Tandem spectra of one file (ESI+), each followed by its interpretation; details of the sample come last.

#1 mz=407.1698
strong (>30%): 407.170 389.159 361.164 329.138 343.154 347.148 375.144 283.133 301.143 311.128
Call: Ion C21H27O8+, likely [M+H]+ of C21H26O8; structure open. Eluted at 882 s.
Assigned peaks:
  m/z 283.133 C18H19O3+
  m/z 301.143 C18H21O4+
  m/z 311.128 C19H19O4+ (C2H8O4 lost)
  m/z 329.138 C19H21O5+ (C2H6O3 lost)
  m/z 343.154 C20H23O5+ (CH2O2 + H2O lost)
  m/z 361.164 C20H25O6+ (CH2O2 lost)
  m/z 375.144 C20H23O7+ (CH4O lost)
  m/z 389.159 C21H25O7+ (H2O lost)
  m/z 407.170 precursor

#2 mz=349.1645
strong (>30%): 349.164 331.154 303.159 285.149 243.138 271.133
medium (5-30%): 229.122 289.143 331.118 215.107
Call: Ion C19H25O6+, likely [M+H]+ of C19H24O6; structure open. Eluted at 883 s.
Assigned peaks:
  m/z 215.107 C14H15O2+
  m/z 229.122 C15H17O2+
  m/z 243.138 C16H19O2+
  m/z 271.133 C17H19O3+ (C2H6O3 lost)
  m/z 285.149 C18H21O3+ (CH2O2 + H2O lost)
  m/z 289.143 C17H21O4+ (C2H4O2 lost)
  m/z 303.159 C18H23O4+ (CH2O2 lost)
  m/z 331.154 C19H23O5+ (H2O lost)
  m/z 349.164 precursor

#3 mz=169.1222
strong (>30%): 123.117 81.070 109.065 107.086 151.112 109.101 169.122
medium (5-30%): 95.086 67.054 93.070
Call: Ion formula C10H17O2+; adduct and structure open. Eluted at 878 s.
Assigned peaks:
  m/z 67.054 C5H7+
  m/z 81.070 C6H9+ (C4H8O2 lost)
  m/z 93.070 C7H9+ (C3H8O2 lost)
  m/z 95.086 C7H11+ (C3H6O2 lost)
  m/z 107.086 C8H11+ (C2H6O2 lost)
  m/z 109.065 C7H9O+ (C3H8O lost)
  m/z 109.101 C8H13+ (C2H4O2 lost)
  m/z 123.117 C9H15+ (CH2O2 lost)
  m/z 151.112 C10H15O+ (H2O lost)
  m/z 169.122 precursor

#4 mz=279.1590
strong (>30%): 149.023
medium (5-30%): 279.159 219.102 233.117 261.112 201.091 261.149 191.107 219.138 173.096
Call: Ion C16H23O4+, likely [M+H]+ of C16H22O4; structure open. Class: Benzene and substituted derivatives. Eluted at 870 s.
Assigned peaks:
  m/z 149.023 C8H5O3+
  m/z 173.096 C12H13O+
  m/z 191.107 C12H15O2+ (C4H8O2 lost)
  m/z 201.091 C13H13O2+ (C3H10O2 lost)
  m/z 219.102 C13H15O3+ (C3H8O lost)
  m/z 219.138 C14H19O2+ (C2H4O2 lost)
  m/z 233.117 C14H17O3+ (C2H6O lost)
  m/z 261.149 C16H21O3+ (H2O lost)
  m/z 279.159 precursor

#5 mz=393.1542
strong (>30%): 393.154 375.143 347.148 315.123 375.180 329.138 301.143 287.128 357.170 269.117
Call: Ion C20H25O8+, likely [M+H]+ of C20H24O8; structure open. Eluted at 879 s.
Assigned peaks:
  m/z 269.117 C17H17O3+
  m/z 287.128 C17H19O4+
  m/z 301.143 C18H21O4+ (C2H4O4 lost)
  m/z 315.123 C18H19O5+ (C2H6O3 lost)
  m/z 329.138 C19H21O5+ (CH2O2 + H2O lost)
  m/z 347.148 C19H23O6+ (CH2O2 lost)
  m/z 375.143 C20H23O7+ (H2O lost)
  m/z 393.154 precursor

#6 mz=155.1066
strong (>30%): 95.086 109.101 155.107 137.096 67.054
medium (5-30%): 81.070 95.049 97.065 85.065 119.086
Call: Ion C9H15O2+, likely [M+H]+ of C9H14O2; structure open. Eluted at 879 s.
Structure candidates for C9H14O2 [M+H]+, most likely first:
  5-pent-1-enyloxolan-2-one, CCCC=CC1CCC(=O)O1 (0.18)
  other (0.82)
Assigned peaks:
  m/z 67.054 C5H7+ (C4H8O2 lost)
  m/z 81.070 C6H9+ (C3H6O2 lost)
  m/z 85.065 C5H9O+ (C4H6O lost)
  m/z 95.049 C6H7O+ (C3H8O lost)
  m/z 95.086 C7H11+ (C2H4O2 lost)
  m/z 97.065 C6H9O+ (C3H6O lost)
  m/z 109.101 C8H13+ (CH2O2 lost)
  m/z 119.086 C9H11+ (2 H2O lost)
  m/z 137.096 C9H13O+ (H2O lost)
  m/z 155.107 precursor

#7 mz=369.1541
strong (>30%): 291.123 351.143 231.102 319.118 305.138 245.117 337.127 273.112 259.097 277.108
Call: Ion C18H25O8+, likely [M+H]+ of C18H24O8; structure open. Eluted at 876 s.
Assigned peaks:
  m/z 231.102 C14H15O3+
  m/z 245.117 C15H17O3+
  m/z 259.097 C15H15O4+
  m/z 273.112 C16H17O4+ (C2H8O4 lost)
  m/z 277.108 C15H17O5+ (C3H8O3 lost)
  m/z 291.123 C16H19O5+ (C2H6O3 lost)
  m/z 305.138 C17H21O5+ (CH2O2 + H2O lost)
  m/z 319.118 C17H19O6+ (CH6O2 lost)
  m/z 337.127 C17H21O7+ (CH4O lost)

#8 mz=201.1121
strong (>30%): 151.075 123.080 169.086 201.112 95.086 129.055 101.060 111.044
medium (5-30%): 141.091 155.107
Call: Ion formula C10H17O4+; adduct and structure open. Eluted at 873 s.
Assigned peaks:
  m/z 95.086 C7H11+
  m/z 101.060 C5H9O2+
  m/z 111.044 C6H7O2+ (C4H10O2 lost)
  m/z 123.080 C8H11O+ (C2H6O3 lost)
  m/z 129.055 C6H9O3+ (C4H8O lost)
  m/z 141.091 C8H13O2+ (C2H4O2 lost)
  m/z 151.075 C9H11O2+ (CH6O2 lost)
  m/z 155.107 C9H15O2+ (CH2O2 lost)
  m/z 169.086 C9H13O3+ (CH4O lost)
  m/z 201.112 precursor

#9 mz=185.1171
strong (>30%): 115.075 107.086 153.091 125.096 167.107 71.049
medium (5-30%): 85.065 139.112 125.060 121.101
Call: Ion C10H17O3+, likely [M+H]+ of C10H16O3; structure open. Eluted at 871 s.
Assigned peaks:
  m/z 71.049 C4H7O+
  m/z 85.065 C5H9O+
  m/z 107.086 C8H11+ (C2H6O3 lost)
  m/z 115.075 C6H11O2+ (C4H6O lost)
  m/z 121.101 C9H13+ (CH2O2 + H2O lost)
  m/z 125.060 C7H9O2+ (C3H8O lost)
  m/z 125.096 C8H13O+ (C2H4O2 lost)
  m/z 139.112 C9H15O+ (CH2O2 lost)
  m/z 153.091 C9H13O2+ (CH4O lost)
  m/z 167.107 C10H15O2+ (H2O lost)

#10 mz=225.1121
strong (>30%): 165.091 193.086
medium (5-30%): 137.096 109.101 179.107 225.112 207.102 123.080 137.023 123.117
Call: Ion formula C12H17O4+; adduct and structure open. Eluted at 869 s.
Assigned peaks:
  m/z 109.101 C8H13+
  m/z 123.080 C8H11O+
  m/z 123.117 C9H15+
  m/z 137.023 C7H5O3+ (C5H12O lost)
  m/z 137.096 C9H13O+ (C3H4O3 lost)
  m/z 165.091 C10H13O2+ (C2H4O2 lost)
  m/z 179.107 C11H15O2+ (CH2O2 lost)
  m/z 193.086 C11H13O3+ (CH4O lost)
  m/z 207.102 C12H15O3+ (H2O lost)
  m/z 225.112 precursor

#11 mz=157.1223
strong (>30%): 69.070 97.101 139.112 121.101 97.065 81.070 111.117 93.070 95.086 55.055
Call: Ion C9H17O2+, likely [M+H]+ of C9H16O2; structure open. Class: Lactones. Eluted at 878 s.
Structure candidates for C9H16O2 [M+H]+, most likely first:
  Delta-nonalactone, CCCCC1CCCC(=O)O1 (0.10)
  Allyl hexanoate, C=CCOC(=O)CCCCC (0.08)
  Hept-trans-2-en-1-yl acetate, CCCCC=CCOC(C)=O (0.06)
  8-ethyloxocan-2-one, CCC1CCCCCC(=O)O1 (0.06)
  -Nonanolactone, CCCCCC1CCC(=O)O1 (0.05)
  other (0.65)
Assigned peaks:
  m/z 55.055 C4H7+
  m/z 69.070 C5H9+ (C4H8O2 lost)
  m/z 81.070 C6H9+ (C3H8O2 lost)
  m/z 93.070 C7H9+ (C2H8O2 lost)
  m/z 95.086 C7H11+ (C2H6O2 lost)
  m/z 97.065 C6H9O+ (C3H8O lost)
  m/z 97.101 C7H13+ (C2H4O2 lost)
  m/z 111.117 C8H15+ (CH2O2 lost)
  m/z 121.101 C9H13+ (2 H2O lost)
  m/z 139.112 C9H15O+ (H2O lost)

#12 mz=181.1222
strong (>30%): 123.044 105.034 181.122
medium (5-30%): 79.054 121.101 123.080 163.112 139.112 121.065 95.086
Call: Ion formula C11H17O2+; adduct and structure open. Eluted at 869 s.
Assigned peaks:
  m/z 79.054 C6H7+
  m/z 95.086 C7H11+ (C4H6O2 lost)
  m/z 121.065 C8H9O+ (C3H8O lost)
  m/z 121.101 C9H13+ (C2H4O2 lost)
  m/z 123.044 C7H7O2+ (C4H10 lost)
  m/z 123.080 C8H11O+ (C3H6O lost)
  m/z 139.112 C9H15O+ (C2H2O lost)
  m/z 163.112 C11H15O+ (H2O lost)
  m/z 181.122 precursor

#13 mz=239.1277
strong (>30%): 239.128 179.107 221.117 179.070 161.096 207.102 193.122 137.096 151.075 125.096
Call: Ion formula C13H19O4+; adduct and structure open. Eluted at 871 s.
Assigned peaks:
  m/z 125.096 C8H13O+
  m/z 137.096 C9H13O+
  m/z 151.075 C9H11O2+ (C4H8O2 lost)
  m/z 161.096 C11H13O+ (C2H6O3 lost)
  m/z 179.070 C10H11O3+ (C3H8O lost)
  m/z 179.107 C11H15O2+ (C2H4O2 lost)
  m/z 193.122 C12H17O2+ (CH2O2 lost)
  m/z 207.102 C12H15O3+ (CH4O lost)
  m/z 221.117 C13H17O3+ (H2O lost)
  m/z 239.128 precursor

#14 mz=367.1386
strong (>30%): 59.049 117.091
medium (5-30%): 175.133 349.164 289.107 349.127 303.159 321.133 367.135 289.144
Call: Ion formula C18H23O8+; adduct and structure open. Eluted at 869 s.
Assigned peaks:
  m/z 59.049 C3H7O+
  m/z 117.091 C6H13O2+
  m/z 289.107 C16H17O5+ (C2H6O3 lost)
  m/z 289.144 C17H21O4+ (CH2O4 lost)
  m/z 321.133 C17H21O6+ (CH2O2 lost)
  m/z 367.135 precursor

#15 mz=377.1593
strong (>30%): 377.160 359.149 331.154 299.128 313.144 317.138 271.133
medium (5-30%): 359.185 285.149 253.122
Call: Ion formula C20H25O7+; adduct and structure open. Eluted at 878 s.
Assigned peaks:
  m/z 253.122 C17H17O2+
  m/z 271.133 C17H19O3+
  m/z 285.149 C18H21O3+ (C2H4O4 lost)
  m/z 299.128 C18H19O4+ (C2H6O3 lost)
  m/z 313.144 C19H21O4+ (CH2O2 + H2O lost)
  m/z 331.154 C19H23O5+ (CH2O2 lost)
  m/z 359.149 C20H23O6+ (H2O lost)
  m/z 377.160 precursor

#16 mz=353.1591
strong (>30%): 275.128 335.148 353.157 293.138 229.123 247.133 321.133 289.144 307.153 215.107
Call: No annotation. Eluted at 871 s.

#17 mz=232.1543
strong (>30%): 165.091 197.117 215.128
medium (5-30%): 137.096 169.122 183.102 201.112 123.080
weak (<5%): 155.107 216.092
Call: Ion formula C11H22NO4+; adduct and structure open. Eluted at 882 s.
Assigned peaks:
  m/z 123.080 C8H11O+
  m/z 137.096 C9H13O+ (C2H9NO3 lost)
  m/z 155.107 C9H15O2+ (C2H7NO2 lost)
  m/z 165.091 C10H13O2+ (CH9NO2 lost)
  m/z 169.122 C10H17O2+ (CH5NO2 lost)
  m/z 183.102 C10H15O3+ (CH7NO lost)
  m/z 197.117 C11H17O3+ (H2O + NH3 lost)
  m/z 201.112 C10H17O4+ (CH5N lost)
  m/z 215.128 C11H19O4+ (NH3 lost)

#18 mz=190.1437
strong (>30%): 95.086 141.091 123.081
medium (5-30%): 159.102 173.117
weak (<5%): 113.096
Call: Ion formula C9H20NO3+; adduct and structure open. Eluted at 877 s.
Assigned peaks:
  m/z 95.086 C7H11+ (C2H9NO3 lost)
  m/z 123.081 C8H11O+ (CH9NO2 lost)
  m/z 141.091 C8H13O2+ (CH7NO lost)
  m/z 159.102 C8H15O3+ (CH5N lost)
  m/z 173.117 C9H17O3+ (NH3 lost)

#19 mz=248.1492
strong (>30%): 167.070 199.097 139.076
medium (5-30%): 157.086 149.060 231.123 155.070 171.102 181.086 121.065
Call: Ion C11H22NO5+, likely [M+NH4]+ of C11H18O5; structure open. Eluted at 881 s.
Assigned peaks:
  m/z 121.065 C8H9O+
  m/z 139.076 C8H11O2+
  m/z 149.060 C9H9O2+ (C2H13NO3 lost)
  m/z 155.070 C8H11O3+ (C3H11NO2 lost)
  m/z 157.086 C8H13O3+ (C3H9NO2 lost)
  m/z 167.070 C9H11O3+ (C2H11NO2 lost)
  m/z 171.102 C9H15O3+ (C2H7NO2 lost)
  m/z 181.086 C10H13O3+ (CH9NO2 lost)
  m/z 199.097 C10H15O4+ (CH7NO lost)
  m/z 231.123 C11H19O5+ (NH3 lost)

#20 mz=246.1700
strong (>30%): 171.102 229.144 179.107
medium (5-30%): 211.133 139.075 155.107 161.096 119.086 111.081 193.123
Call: Ion formula C12H24NO4+; adduct and structure open. Eluted at 872 s.
Assigned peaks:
  m/z 111.081 C7H11O+
  m/z 119.086 C9H11+
  m/z 155.107 C9H15O2+ (C3H9NO2 lost)
  m/z 161.096 C11H13O+ (CH11NO3 lost)
  m/z 171.102 C9H15O3+ (C3H9NO lost)
  m/z 179.107 C11H15O2+ (CH9NO2 lost)
  m/z 193.123 C12H17O2+ (2 H2O + NH3 lost)
  m/z 211.133 C12H19O3+ (H2O + NH3 lost)
  m/z 229.144 C12H21O4+ (NH3 lost)

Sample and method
Source given for the study: environmental samples
Material: algae extract 5% in marine DOM
Extract: PPL solid-phase extraction
Method: laboratory 24
Project: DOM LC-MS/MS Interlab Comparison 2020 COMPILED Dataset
